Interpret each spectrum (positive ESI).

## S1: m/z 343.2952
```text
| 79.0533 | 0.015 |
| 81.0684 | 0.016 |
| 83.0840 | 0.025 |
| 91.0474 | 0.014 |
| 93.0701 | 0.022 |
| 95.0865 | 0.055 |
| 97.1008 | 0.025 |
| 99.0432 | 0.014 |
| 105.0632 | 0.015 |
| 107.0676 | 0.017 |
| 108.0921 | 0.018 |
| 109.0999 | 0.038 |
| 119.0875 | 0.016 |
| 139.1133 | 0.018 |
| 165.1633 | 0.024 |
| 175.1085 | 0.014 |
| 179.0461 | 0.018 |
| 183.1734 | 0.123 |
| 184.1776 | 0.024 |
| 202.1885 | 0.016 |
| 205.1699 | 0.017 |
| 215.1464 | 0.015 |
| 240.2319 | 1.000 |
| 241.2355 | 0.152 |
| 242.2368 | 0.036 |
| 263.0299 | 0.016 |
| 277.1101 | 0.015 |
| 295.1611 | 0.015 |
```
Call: Formula C19H38N2O3, ion [M+H]+. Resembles Lauramidopropyl betaine (CCCCCCCCCCCC(=O)NCCC[N+](C)(C)CC(=O)[O-]) but not peak for peak; possibly an isomer. Chain, branch and double-bond positions are not determined. Belongs to Organic acids and derivatives > Carboxylic acids and derivatives. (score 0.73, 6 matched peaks). Retention 296 s.
Fragment ions: 95.0865 C7H11+; 183.1734 C12H23O+; 240.2319 C15H30NO+

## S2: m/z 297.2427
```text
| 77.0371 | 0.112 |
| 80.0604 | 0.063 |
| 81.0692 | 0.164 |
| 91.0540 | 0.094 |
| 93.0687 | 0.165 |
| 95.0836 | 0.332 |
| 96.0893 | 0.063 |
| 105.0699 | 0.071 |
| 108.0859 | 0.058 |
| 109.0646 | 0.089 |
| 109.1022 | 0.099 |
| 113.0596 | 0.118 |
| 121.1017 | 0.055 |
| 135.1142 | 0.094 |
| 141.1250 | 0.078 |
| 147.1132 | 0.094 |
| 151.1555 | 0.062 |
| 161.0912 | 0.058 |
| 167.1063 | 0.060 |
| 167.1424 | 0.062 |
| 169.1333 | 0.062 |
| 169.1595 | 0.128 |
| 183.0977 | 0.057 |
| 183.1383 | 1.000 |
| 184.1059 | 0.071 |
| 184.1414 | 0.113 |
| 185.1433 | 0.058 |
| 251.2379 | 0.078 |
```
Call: The ion is C18H33O3+. Estimated probability 0.95. Retention 380 s.
Fragment ions: 81.0692 C6H9+; 91.0540 C7H7+; 105.0699 C8H9+; 109.0646 C7H9O+; 109.1022 C8H13+; 113.0596 C6H9O2+; 121.1017 C9H13+; 167.1063 C10H15O2+; 167.1424 C11H19O+; 169.1595 C11H21O+; 183.1383 C11H19O2+; 251.2379 C17H31O+ (CH2O2 lost)

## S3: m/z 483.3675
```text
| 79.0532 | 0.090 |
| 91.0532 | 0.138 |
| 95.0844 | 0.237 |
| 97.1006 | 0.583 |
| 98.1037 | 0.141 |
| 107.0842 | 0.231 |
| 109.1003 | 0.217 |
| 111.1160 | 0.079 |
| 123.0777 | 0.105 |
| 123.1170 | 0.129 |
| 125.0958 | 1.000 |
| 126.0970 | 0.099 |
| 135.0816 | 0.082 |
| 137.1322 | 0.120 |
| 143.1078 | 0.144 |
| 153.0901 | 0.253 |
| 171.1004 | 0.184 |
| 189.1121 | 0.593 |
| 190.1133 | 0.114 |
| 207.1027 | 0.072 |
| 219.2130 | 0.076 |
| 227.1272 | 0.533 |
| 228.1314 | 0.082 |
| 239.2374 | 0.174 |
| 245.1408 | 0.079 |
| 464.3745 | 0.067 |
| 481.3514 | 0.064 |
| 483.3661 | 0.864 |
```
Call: The ion is C28H51O6+. May be an in-source fragment. Estimated probability 0.93. Retention 462 s.
Fragment ions: 79.0532 C6H7+; 97.1006 C7H13+; 109.1003 C8H13+; 111.1160 C8H15+; 123.1170 C9H15+; 125.0958 C8H13O+; 137.1322 C10H17+; 153.0901 C9H13O2+; 189.1121 C9H17O4+; 207.1027 C12H15O3+; 227.1272 C12H19O4+; 239.2374 C16H31O+; 483.3661 C28H51O6+ (precursor)

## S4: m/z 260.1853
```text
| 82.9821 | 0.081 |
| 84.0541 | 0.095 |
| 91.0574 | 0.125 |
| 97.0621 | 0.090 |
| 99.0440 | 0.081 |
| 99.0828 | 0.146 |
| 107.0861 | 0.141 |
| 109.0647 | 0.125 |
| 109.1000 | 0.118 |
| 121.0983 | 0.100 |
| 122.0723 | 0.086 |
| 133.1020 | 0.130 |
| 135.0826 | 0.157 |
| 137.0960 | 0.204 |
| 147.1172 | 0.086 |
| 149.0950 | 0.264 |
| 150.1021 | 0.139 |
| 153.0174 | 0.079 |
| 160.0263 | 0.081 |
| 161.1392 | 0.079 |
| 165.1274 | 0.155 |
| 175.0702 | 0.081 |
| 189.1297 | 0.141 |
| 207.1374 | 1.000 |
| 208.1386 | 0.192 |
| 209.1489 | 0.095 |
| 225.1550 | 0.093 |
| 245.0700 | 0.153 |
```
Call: The ion is C13H26NO4+. Estimated probability 0.97. Retention 183 s.
Fragment ions: 99.0440 C5H7O2+; 107.0861 C8H11+; 109.0647 C7H9O+; 133.1020 C10H13+; 137.0960 C9H13O+; 147.1172 C11H15+; 165.1274 C11H17O+ (C2H9NO3 lost); 207.1374 C13H19O2+ (2 H2O + NH3 lost)

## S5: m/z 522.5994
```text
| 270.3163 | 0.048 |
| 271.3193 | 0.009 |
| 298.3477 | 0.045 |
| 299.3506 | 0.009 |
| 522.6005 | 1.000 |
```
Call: The ion is C36H76N+. Likely class: Organonitrogen compounds. Estimated probability 0.99. Retention 573 s.
Fragment ions: 270.3163 C18H40N+; 298.3477 C20H44N+; 522.6005 C36H76N+ (precursor)

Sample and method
Species: Homo sapiens
Mass spectrometer: maXis
Sample metadata: side: Left; method: reverse phase C18, ESI positive, maXis Impact HD; clinical group: transplant recipients, chronic illness; treatment: immunosuppressant therapy after organ transplant; extract: methanol 100%; material: hand skin swab; time: lab visit
Project: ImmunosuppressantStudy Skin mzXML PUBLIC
